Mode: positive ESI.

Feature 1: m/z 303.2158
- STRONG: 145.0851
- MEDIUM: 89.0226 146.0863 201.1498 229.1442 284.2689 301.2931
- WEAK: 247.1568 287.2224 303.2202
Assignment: Likely formula C16H30O5 ([M+H]+, ion C16H31O5+). Likely class: Fatty Acyls. Estimated probability 0.94. Observed at 406 s.
Peak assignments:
89.0226: C3H5O3+
145.0851: C7H13O3+ (loss of C9H18O2)
201.1498: C11H21O3+ (loss of C5H10O2)
229.1442: C12H21O4+ (loss of C4H10O)
Possible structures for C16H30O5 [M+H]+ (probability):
dibutyl 2-butoxybutanedioate, CCCCOC(=O)CC(OCCCC)C(=O)OCCCC, p=50%
bis(2-methylpropyl) 2-(2-methylpropoxy)butanedioate, CC(C)COC(=O)CC(OCC(C)C)C(=O)OCC(C)C, p=15%
something else, p=35%

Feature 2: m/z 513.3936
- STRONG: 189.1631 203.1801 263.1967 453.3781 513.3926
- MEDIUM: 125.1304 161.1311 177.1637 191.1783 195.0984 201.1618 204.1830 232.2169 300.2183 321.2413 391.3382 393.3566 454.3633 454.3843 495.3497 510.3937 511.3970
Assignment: The ion is C33H53O4+. Likely class: Prenol lipids. Estimated probability 0.98. Observed at 485 s.
Peak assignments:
161.1311: C12H17+
177.1637: C13H21+
189.1631: C14H21+
191.1783: C14H23+
201.1618: C15H21+
203.1801: C15H23+
321.2413: C20H33O3+ (loss of C13H20O)
391.3382: C29H43+ (loss of C4H10O4)
513.3926: C33H53O4+ precursor

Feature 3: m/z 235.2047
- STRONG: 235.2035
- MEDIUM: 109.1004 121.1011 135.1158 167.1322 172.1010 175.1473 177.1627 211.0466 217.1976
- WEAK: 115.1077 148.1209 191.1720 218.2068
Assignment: The ion is C16H27O+. Estimated probability 0.96. Observed at 407 s.
Peak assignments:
109.1004: C8H13+ (loss of C8H14O)
121.1011: C9H13+ (loss of C7H14O)
135.1158: C10H15+ (loss of C6H12O)
175.1473: C13H19+ (loss of C3H8O)
177.1627: C13H21+ (loss of C3H6O)
235.2035: C16H27O+ precursor
Possible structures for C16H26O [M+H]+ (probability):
CC(=O)C=CC1=C(C)CCCC1(C)CC(C)C, p=14%
4-(2,2,4,6,6-pentamethylcyclohex-3-en-1-yl)pent-3-en-2-one, CC(=O)C=C(C)C1C(C)(C)C=C(C)CC1(C)C, p=8%
CC(=O)C=CC1C(CC(C)C)=CCCC1(C)C, p=5%
something else, p=73%

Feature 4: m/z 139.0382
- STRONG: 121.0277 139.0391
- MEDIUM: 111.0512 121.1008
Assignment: The ion is C7H7O3+. May be an in-source fragment. Estimated probability 0.95. Observed at 176 s.
Peak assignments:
121.0277: C7H5O2+ (loss of H2O)
139.0391: C7H7O3+ precursor

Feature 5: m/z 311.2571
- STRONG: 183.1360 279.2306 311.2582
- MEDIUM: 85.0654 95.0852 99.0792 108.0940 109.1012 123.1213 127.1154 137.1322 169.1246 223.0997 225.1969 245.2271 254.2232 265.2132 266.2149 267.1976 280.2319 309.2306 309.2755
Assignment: The ion is C19H35O3+. Estimated probability 0.91. Observed at 436 s.
Peak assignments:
85.0654: C5H9O+
95.0852: C7H11+
99.0792: C6H11O+
109.1012: C8H13+
137.1322: C10H17+ (loss of C9H18O3)
245.2271: C18H29+ (loss of CH6O3)
279.2306: C18H31O2+ (loss of CH4O)
311.2582: C19H35O3+ precursor

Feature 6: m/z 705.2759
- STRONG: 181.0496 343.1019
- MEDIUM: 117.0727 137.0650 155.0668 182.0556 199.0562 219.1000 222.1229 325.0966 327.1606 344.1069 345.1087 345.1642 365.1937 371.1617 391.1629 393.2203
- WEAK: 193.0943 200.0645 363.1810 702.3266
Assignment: Likely formula C35H44O15 ([M+H]+, ion C35H45O15+). Likely class: Lignan glycosides. Estimated probability 0.92. Observed at 208 s.
Peak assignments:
181.0496: C9H9O4+
219.1000: C13H15O3+
327.1606: C20H23O4+
343.1019: C15H19O9+
345.1642: C27H21+
363.1810: C20H27O6+
365.1937: C20H29O6+
371.1617: C25H23O3+
Possible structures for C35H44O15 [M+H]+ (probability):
COc1cc(CC(CO)C(CO)Cc2ccc(OC3OC(COC(=O)c4cc(OC)c(O)c(OC)c4)C(O)C(O)C3O)c(OC)c2)ccc1O (in silico), p=16%
something else, p=84%

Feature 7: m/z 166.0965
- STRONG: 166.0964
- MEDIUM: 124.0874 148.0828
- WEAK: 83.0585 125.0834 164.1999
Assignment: Likely formula C8H11N3O ([M+H]+, ion C8H12N3O+). Estimated probability 0.99. Observed at 594 s.
Peak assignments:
124.0874: C6H10N3+ (loss of C2H2O)
166.0964: C8H12N3O+ precursor

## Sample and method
Source: Homo sapiens
Mass spectrometer: maXis
Preparation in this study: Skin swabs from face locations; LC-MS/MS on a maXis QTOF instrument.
Sample: time: day 1, 8 hours after first use; treatment: Colgate facial cleanser; material: facial skin swab
Data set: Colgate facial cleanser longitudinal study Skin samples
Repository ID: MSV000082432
